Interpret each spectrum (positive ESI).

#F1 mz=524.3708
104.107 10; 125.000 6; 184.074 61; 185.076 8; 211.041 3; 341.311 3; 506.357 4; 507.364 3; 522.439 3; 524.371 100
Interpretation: lysophosphatidylcholine; LPC 18:0; C26H54NO7P; [M+H]+. The spectrum gives chain length, not branching or attachment site. It comes off at 8.0 min.
Peak formulas, by exact mass: 104.107 = C5H14NO+; 125.000 = C2H6O4P+; 184.074 = C5H15NO4P+; 506.357 = C26H53NO6P+ loss of H2O; 524.371 = C26H55NO7P+ precursor

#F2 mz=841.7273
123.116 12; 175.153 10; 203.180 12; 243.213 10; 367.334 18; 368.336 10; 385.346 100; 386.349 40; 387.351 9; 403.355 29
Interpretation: The ion is C54H97O6+. (p = 0.96). It comes off at 8.0 min.
Peak formulas, by exact mass: 123.116 = C9H15+; 367.334 = C27H43+; 385.346 = C27H45O+; 403.355 = C27H47O2+
Ranked candidates for C27H48O3 [2M+H]+: CC(CO)CCCC(C)C1CCC2C3CC(O)C4CC(O)CCC4(C)C3CCC12C: 0.21; 5beta-Cholestane-3alpha,7alpha,26-triol, CC(CO)CCCC(C)C1CCC2C3C(O)CC4CC(O)CCC4(C)C3CCC12C: 0.07; CC(CO)CCCC(C)C1CC(O)C2C3CCC4CC(O)CCC4(C)C3CCC12C: 0.06; 5beta-Cholestane-3beta,7alpha,25-triol, CC(CCCC(C)(C)O)C1CCC2C3C(O)CC4CC(O)CCC4(C)C3CCC12C: 0.03; none of these: 0.63

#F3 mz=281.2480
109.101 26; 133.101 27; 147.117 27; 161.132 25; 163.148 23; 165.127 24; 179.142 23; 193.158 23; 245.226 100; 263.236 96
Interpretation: The ion is C18H33O2+. (p = 1.00). It comes off at 7.5 min.
Peak formulas, by exact mass: 109.101 = C8H13+; 133.101 = C10H13+; 147.117 = C11H15+; 163.148 = C12H19+; 165.127 = C11H17O+; 179.142 = C12H19O+; 193.158 = C13H21O+ loss of C5H12O; 245.226 = C18H29+ loss of 2 H2O; 263.236 = C18H31O+ loss of H2O

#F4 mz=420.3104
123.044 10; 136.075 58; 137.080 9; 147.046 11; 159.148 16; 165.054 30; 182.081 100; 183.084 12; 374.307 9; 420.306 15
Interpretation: [M+H]+ of C25H41NO4. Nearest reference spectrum Tyr-C16:0, CCCCCCCCCCCCCCCC(=O)NC(Cc1ccc(O)cc1)C(=O)O; the fit is partial, so an isomer is as likely. Chain isomers are possible. It comes off at 8.7 min.
Peak formulas, by exact mass: 123.044 = C7H7O2+; 136.075 = C8H10NO+; 165.054 = C9H9O3+; 182.081 = C9H12NO3+; 420.306 = C25H42NO4+ precursor

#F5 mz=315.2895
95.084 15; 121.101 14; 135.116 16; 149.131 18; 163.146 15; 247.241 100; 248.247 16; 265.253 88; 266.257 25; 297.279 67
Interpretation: The ion is C19H39O3+. This ion alone may not settle the call. (p = 0.97). It comes off at 9.6 min.
Peak formulas, by exact mass: 95.084 = C7H11+; 121.101 = C9H13+; 135.116 = C10H15+; 247.241 = C18H31+ loss of CH8O3; 265.253 = C18H33O+ loss of CH6O2; 297.279 = C19H37O2+ loss of H2O

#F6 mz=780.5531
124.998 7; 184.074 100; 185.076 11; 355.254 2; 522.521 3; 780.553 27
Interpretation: phosphatidylcholine; PC 36:5; C44H78NO8P; [M+H]+. It comes off at 10.1 min.
Peak formulas, by exact mass: 184.074 = C5H15NO4P+; 780.553 = C44H79NO8P+ precursor

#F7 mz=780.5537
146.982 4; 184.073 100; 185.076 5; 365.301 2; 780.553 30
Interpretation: Ion C44H79NO8P+, likely [M+H]+ of C44H78NO8P; structure open. Likely class: Glycerophospholipids. (p = 0.98). It comes off at 10.1 min.
Peak formulas, by exact mass: 184.073 = C5H15NO4P+; 780.553 = C44H79NO8P+ precursor

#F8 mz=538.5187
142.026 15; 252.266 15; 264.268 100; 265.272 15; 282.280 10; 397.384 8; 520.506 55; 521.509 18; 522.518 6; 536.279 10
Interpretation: Fragments are those of a ceramide. Mass fits Cer 18:1;O2/16:0, C34H67NO3, as [M+H]+. It comes off at 9.9 min.
Peak formulas, by exact mass: 264.268 = C18H34N+; 282.280 = C18H36NO+; 520.506 = C34H66NO2+ loss of H2O

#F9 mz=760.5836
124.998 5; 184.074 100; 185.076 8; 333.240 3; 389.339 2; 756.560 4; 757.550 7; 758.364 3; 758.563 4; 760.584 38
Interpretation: Level 3: PC 34:1 | C42H82NO8P | [M+H]+. It comes off at 9.4 min.
Peak formulas, by exact mass: 184.074 = C5H15NO4P+; 760.584 = C42H83NO8P+ precursor

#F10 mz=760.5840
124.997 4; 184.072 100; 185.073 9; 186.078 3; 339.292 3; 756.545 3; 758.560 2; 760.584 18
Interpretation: PC 34:1, C42H82NO8P, [M+H]+; phosphatidylcholine by its class-specific fragments. It comes off at 9.9 min.
Peak formulas, by exact mass: 184.072 = C5H15NO4P+; 760.584 = C42H83NO8P+ precursor

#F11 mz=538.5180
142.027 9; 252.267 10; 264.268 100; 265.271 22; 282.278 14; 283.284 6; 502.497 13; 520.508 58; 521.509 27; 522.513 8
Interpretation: Cer 18:1;O2/16:0, C34H67NO3, [M+H]+; ceramide by its class-specific fragments. It comes off at 10.0 min.
Peak formulas, by exact mass: 252.267 = C17H34N+; 264.268 = C18H34N+; 282.278 = C18H36NO+; 502.497 = C34H64NO+ loss of 2 H2O; 520.508 = C34H66NO2+ loss of H2O

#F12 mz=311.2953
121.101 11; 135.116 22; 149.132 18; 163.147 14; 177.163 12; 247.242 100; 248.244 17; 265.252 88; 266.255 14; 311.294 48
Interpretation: [M+H]+ of FA 18:1 ethyl ester, C20H38O2; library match, given at the level the spectrum supports. It comes off at 10.0 min.
Peak formulas, by exact mass: 121.101 = C9H13+; 135.116 = C10H15+; 149.132 = C11H17+; 163.147 = C12H19+; 247.242 = C18H31+ loss of C2H8O2; 265.252 = C18H33O+ loss of C2H6O; 311.294 = C20H39O2+ precursor

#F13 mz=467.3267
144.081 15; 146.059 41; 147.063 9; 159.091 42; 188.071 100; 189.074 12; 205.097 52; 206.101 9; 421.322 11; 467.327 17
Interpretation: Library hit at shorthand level: FA 18:2 amide of tryptophan | C29H42N2O3 | [M+H]+. Double-bond position and branching are not determined. It comes off at 9.1 min.
Peak formulas, by exact mass: 144.081 = C10H10N+; 146.059 = C9H8NO+; 159.091 = C10H11N2+; 188.071 = C11H10NO2+; 205.097 = C11H13N2O2+; 421.322 = C28H41N2O+ loss of CH2O2; 467.327 = C29H43N2O3+ precursor

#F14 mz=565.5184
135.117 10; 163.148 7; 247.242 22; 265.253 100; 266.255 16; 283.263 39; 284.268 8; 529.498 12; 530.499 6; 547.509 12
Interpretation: The ion is C36H69O4+. (p = 1.00). It comes off at 10.2 min.
Peak formulas, by exact mass: 135.117 = C10H15+; 163.148 = C12H19+; 247.242 = C18H31+; 265.253 = C18H33O+; 283.263 = C18H35O2+; 529.498 = C36H65O2+ loss of 2 H2O; 547.509 = C36H67O3+ loss of H2O

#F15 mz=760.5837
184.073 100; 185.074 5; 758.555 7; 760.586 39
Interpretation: Ion C42H83NO8P+, likely [M+H]+ of C42H82NO8P; structure open. (p = 0.98). It comes off at 8.8 min.
Peak formulas, by exact mass: 184.073 = C5H15NO4P+; 760.586 = C42H83NO8P+ precursor

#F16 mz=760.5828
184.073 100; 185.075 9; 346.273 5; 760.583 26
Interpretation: Ion C42H83NO8P+, likely [M+H]+ of C42H82NO8P; structure open. Likely class: Glycerophospholipids. (p = 0.91). It comes off at 8.3 min.
Peak formulas, by exact mass: 184.073 = C5H15NO4P+; 346.273 = C22H36NO2+; 760.583 = C42H83NO8P+ precursor

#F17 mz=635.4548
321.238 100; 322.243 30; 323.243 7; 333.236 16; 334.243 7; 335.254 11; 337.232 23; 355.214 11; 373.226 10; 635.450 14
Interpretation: No annotation. It comes off at 8.5 min.

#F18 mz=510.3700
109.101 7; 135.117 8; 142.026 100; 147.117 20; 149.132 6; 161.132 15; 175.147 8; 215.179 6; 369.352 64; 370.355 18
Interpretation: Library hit: CC(C)CCCC(C)C1CCC2C3CC=C4CC(OP(=O)(O)OCCN)CCC4(C)C3CCC12C; C29H52NO4P; [M+H]+. It comes off at 8.8 min.
Peak formulas, by exact mass: 109.101 = C8H13+; 135.117 = C10H15+; 142.026 = C2H9NO4P+; 147.117 = C11H15+; 149.132 = C11H17+; 161.132 = C12H17+; 175.147 = C13H19+; 215.179 = C16H23+; 369.352 = C27H45+

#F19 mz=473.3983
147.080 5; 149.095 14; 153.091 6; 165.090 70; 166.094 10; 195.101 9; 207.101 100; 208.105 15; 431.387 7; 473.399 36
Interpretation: Tentative: alpha-TOCHOPHERYL ACETATE (C31H52O3, [M+H]+), CC(=O)Oc1c(C)c(C)c2c(c1C)CCC(C)(CCCC(C)CCCC(C)CCCC(C)C)O2, or a close isomer. Chain, branch and double-bond positions are not determined. It comes off at 10.0 min.
Peak formulas, by exact mass: 147.080 = C10H11O+; 149.095 = C10H13O+; 153.091 = C9H13O2+; 165.090 = C10H13O2+; 207.101 = C12H15O3+; 431.387 = C29H51O2+ loss of C2H2O; 473.399 = C31H53O3+ precursor

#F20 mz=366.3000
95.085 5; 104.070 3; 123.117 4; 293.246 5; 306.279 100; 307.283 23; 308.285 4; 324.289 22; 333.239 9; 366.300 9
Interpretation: Ion C22H40NO3+, likely [M+H]+ of C22H39NO3; structure open. (p = 0.91). It comes off at 9.1 min.
Peak formulas, by exact mass: 95.085 = C7H11+; 123.117 = C9H15+; 293.246 = C19H33O2+ loss of C3H7NO; 306.279 = C20H36NO+ loss of C2H4O2; 324.289 = C20H38NO2+ loss of C2H2O; 366.300 = C22H40NO3+ precursor
Ranked candidates for C22H39NO3 [M+H]+: CCCCCC=CCC=CCCCCCCCC(=O)NCCOC(C)=O (in silico): 0.16; none of these: 0.84

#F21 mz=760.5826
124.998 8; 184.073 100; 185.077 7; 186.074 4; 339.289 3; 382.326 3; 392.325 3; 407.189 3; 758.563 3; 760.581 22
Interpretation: [M+H]+ of PC 34:1, C42H82NO8P (rule-based lipid annotation). It comes off at 9.9 min.
Peak formulas, by exact mass: 184.073 = C5H15NO4P+; 760.581 = C42H83NO8P+ precursor

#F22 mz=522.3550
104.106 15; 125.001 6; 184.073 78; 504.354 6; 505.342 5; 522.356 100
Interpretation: [M+H]+ of LPC 18:1, C26H52NO7P (rule-based lipid annotation). The chain is known only by its carbons and double bonds. It comes off at 7.2 min.
Peak formulas, by exact mass: 104.106 = C5H14NO+; 184.073 = C5H15NO4P+; 522.356 = C26H53NO7P+ precursor

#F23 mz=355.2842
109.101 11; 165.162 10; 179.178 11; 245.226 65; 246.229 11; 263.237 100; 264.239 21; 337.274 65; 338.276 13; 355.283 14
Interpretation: Ion C21H39O4+, likely [M+H]+ of C21H38O4; structure open. (p = 0.97). It comes off at 8.6 min.
Peak formulas, by exact mass: 109.101 = C8H13+; 165.162 = C12H21+; 179.178 = C13H23+; 245.226 = C18H29+; 263.237 = C18H31O+ loss of C3H8O3; 337.274 = C21H37O3+ loss of H2O; 355.283 = C21H39O4+ precursor

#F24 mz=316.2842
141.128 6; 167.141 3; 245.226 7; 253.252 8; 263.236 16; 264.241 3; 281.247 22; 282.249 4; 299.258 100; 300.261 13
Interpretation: The ion is C18H38NO3+. (p = 1.00). It comes off at 8.4 min.
Peak formulas, by exact mass: 141.128 = C9H17O+; 245.226 = C18H29+ loss of H9NO3; 253.252 = C17H33O+ loss of CH5NO2; 263.236 = C18H31O+ loss of 2 H2O + NH3; 281.247 = C18H33O2+ loss of H2O + NH3; 299.258 = C18H35O3+ loss of NH3

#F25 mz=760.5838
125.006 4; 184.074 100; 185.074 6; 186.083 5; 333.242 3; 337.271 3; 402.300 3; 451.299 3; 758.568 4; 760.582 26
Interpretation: phosphatidylcholine; PC 34:1; C42H82NO8P; [M+H]+. Only the total of carbons and double bonds is known. It comes off at 9.3 min.
Peak formulas, by exact mass: 184.074 = C5H15NO4P+; 760.582 = C42H83NO8P+ precursor

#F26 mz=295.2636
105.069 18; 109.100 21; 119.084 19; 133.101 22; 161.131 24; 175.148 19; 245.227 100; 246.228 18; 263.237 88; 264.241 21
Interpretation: The ion is C19H35O2+. (p = 1.00). It comes off at 9.0 min.
Peak formulas, by exact mass: 105.069 = C8H9+; 109.100 = C8H13+; 119.084 = C9H11+; 133.101 = C10H13+; 161.131 = C12H17+; 245.227 = C18H29+ loss of CH6O2; 263.237 = C18H31O+ loss of CH4O

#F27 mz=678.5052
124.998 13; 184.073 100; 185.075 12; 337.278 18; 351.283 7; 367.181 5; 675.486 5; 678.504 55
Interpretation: PC 28:0, C36H72NO8P, [M+H]+; phosphatidylcholine by its class-specific fragments. It comes off at 10.2 min.
Peak formulas, by exact mass: 184.073 = C5H15NO4P+; 678.504 = C36H73NO8P+ precursor

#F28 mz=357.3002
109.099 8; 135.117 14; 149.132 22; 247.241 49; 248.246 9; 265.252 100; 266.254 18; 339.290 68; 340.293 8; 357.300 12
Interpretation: [M+H]+ of C21H40O4. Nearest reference: MG 18:1; the fit is partial. The chain is known only by its carbons and double bonds. It comes off at 9.3 min.
Peak formulas, by exact mass: 135.117 = C10H15+; 149.132 = C11H17+; 247.241 = C18H31+; 265.252 = C18H33O+ loss of C3H8O3; 339.290 = C21H39O3+ loss of H2O; 357.300 = C21H41O4+ precursor

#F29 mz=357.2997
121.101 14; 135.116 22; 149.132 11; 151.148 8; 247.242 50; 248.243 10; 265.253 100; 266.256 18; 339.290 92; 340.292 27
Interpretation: Tentative: MG 18:1 (C21H40O4, [M+H]+). It comes off at 9.3 min.
Peak formulas, by exact mass: 121.101 = C9H13+; 135.116 = C10H15+; 149.132 = C11H17+; 151.148 = C11H19+; 247.242 = C18H31+; 265.253 = C18H33O+ loss of C3H8O3; 339.290 = C21H39O3+ loss of H2O

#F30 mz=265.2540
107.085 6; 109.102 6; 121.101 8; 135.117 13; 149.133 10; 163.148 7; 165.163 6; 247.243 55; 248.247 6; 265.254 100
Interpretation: Level 4: C18H33O+. It comes off at 8.1 min.
Peak formulas, by exact mass: 107.085 = C8H11+; 109.102 = C8H13+; 121.101 = C9H13+; 135.117 = C10H15+; 149.133 = C11H17+; 163.148 = C12H19+; 165.163 = C12H21+; 247.243 = C18H31+ loss of H2O; 265.254 = C18H33O+ precursor

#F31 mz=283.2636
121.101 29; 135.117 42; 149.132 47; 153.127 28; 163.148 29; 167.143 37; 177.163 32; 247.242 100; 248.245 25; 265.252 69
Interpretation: The ion is C18H35O2+. (p = 1.00). It comes off at 10.1 min.
Peak formulas, by exact mass: 121.101 = C9H13+; 135.117 = C10H15+; 149.132 = C11H17+; 153.127 = C10H17O+; 167.143 = C11H19O+; 247.242 = C18H31+ loss of 2 H2O; 265.252 = C18H33O+ loss of H2O

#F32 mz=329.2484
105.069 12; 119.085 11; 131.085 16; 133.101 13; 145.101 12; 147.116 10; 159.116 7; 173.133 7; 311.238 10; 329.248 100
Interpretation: The ion is C22H33O2+. (p = 1.00). It comes off at 9.2 min.
Peak formulas, by exact mass: 105.069 = C8H9+; 119.085 = C9H11+; 131.085 = C10H11+; 133.101 = C10H13+; 145.101 = C11H13+; 147.116 = C11H15+; 159.116 = C12H15+; 173.133 = C13H17+; 311.238 = C22H31O+ loss of H2O; 329.248 = C22H33O2+ precursor

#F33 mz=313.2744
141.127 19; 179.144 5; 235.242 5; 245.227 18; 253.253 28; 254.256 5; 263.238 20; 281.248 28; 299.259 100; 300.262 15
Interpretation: Ion C19H37O3+, likely [M+H]+ of C19H36O3; structure open. (p = 0.93). It comes off at 9.8 min.
Peak formulas, by exact mass: 141.127 = C9H17O+; 235.242 = C17H31+ loss of C2H6O3; 245.227 = C18H29+ loss of CH8O3; 253.253 = C17H33O+ loss of C2H4O2; 263.238 = C18H31O+ loss of CH6O2; 281.248 = C18H33O2+ loss of CH4O; 299.259 = C18H35O3+ loss of CH2
Ranked candidates for C19H36O3 [M+H]+: Methyl 10-oxooctadecanoate, CCCCCCCCC(=O)CCCCCCCCC(=O)OC: 0.44; none of these: 0.56

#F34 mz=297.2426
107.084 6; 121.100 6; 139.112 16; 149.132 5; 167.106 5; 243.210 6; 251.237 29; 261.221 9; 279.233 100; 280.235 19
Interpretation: Ion C18H33O3+, likely [M+H]+ of C18H32O3; structure open. (p = 0.87). It comes off at 7.9 min.
Peak formulas, by exact mass: 121.100 = C9H13+; 139.112 = C9H15O+; 149.132 = C11H17+; 167.106 = C10H15O2+; 243.210 = C18H27+ loss of 3 H2O; 251.237 = C17H31O+ loss of CH2O2; 261.221 = C18H29O+ loss of 2 H2O; 279.233 = C18H31O2+ loss of H2O

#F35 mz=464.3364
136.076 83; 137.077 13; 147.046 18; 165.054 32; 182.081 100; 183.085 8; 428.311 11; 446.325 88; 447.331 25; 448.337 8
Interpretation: Ion C27H46NO5+, likely [M+H]+ of C27H45NO5; structure open. (p = 0.96). It comes off at 7.3 min.
Peak formulas, by exact mass: 136.076 = C8H10NO+; 165.054 = C9H9O3+; 182.081 = C9H12NO3+; 446.325 = C27H44NO4+ loss of H2O

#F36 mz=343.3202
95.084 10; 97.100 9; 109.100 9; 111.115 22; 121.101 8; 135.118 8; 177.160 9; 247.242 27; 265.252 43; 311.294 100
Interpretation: Ion C21H43O3+, likely [M+H]+ of C21H42O3; structure open. (p = 0.96). It comes off at 10.0 min.
Peak formulas, by exact mass: 95.084 = C7H11+; 97.100 = C7H13+; 121.101 = C9H13+; 247.242 = C18H31+ loss of C3H12O3; 265.252 = C18H33O+ loss of C3H10O2; 311.294 = C20H39O2+ loss of CH4O

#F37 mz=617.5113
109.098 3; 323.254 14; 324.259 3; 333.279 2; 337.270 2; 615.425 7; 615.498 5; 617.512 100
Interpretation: The ion is C37H70NaO5+. (p = 0.92). It comes off at 10.1 min.
Peak formulas, by exact mass: 323.254 = C18H36NaO3+; 333.279 = C22H37O2+; 337.270 = C19H38NaO3+; 617.512 = C37H70NaO5+ precursor

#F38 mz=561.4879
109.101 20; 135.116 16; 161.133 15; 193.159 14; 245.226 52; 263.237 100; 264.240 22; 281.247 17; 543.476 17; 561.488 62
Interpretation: The ion is C36H65O4+. (p = 1.00). It comes off at 9.5 min.
Peak formulas, by exact mass: 109.101 = C8H13+; 135.116 = C10H15+; 161.133 = C12H17+; 193.159 = C13H21O+; 245.226 = C18H29+; 263.237 = C18H31O+; 281.247 = C18H33O2+; 543.476 = C36H63O3+ loss of H2O; 561.488 = C36H65O4+ precursor

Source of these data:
Species: Homo sapiens
Acquired on: maXis
Study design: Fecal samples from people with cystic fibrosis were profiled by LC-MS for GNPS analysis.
Clinical group: cystic fibrosis
Material: feces
Study: CF Fecal study
Keywords: cystic fibrosis, fecal
Accession: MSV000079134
